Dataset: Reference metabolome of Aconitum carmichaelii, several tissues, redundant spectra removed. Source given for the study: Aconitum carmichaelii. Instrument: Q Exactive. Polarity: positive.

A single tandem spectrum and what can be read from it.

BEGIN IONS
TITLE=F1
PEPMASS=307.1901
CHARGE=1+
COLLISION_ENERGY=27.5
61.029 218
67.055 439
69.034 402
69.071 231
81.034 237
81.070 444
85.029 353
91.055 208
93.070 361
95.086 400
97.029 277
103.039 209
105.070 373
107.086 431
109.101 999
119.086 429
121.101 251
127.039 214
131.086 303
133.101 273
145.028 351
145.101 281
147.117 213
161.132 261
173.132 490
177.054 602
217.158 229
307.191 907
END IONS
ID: The ion is C18H27O4+.
Peaks: 307.191 = C18H27O4+ precursor; 217.158 = C15H21O+ (C3H6O3 lost); 177.054 = C10H9O3+ (C8H18O lost); 173.132 = C13H17+ (C5H10O4 lost); 161.132 = C12H17+ (C6H10O4 lost); 147.117 = C11H15+ (C7H12O4 lost); 145.101 = C11H13+ (C7H14O4 lost); 145.028 = C9H5O2+ (C9H22O2 lost); 133.101 = C10H13+ (C8H14O4 lost); 131.086 = C10H11+ (C8H16O4 lost); 127.039 = C6H7O3+ (C12H20O lost); 121.101 = C9H13+ (C9H14O4 lost); 119.086 = C9H11+ (C9H16O4 lost); 109.101 = C8H13+ (C10H14O4 lost); 107.086 = C8H11+; 105.070 = C8H9+; 103.039 = C4H7O3+; 97.029 = C5H5O2+; 95.086 = C7H11+; 93.070 = C7H9+; 91.055 = C7H7+; 85.029 = C4H5O2+; 81.070 = C6H9+; 81.034 = C5H5O+; 69.071 = C5H9+; 69.034 = C4H5O+; 67.055 = C5H7+; 61.029 = C2H5O2+
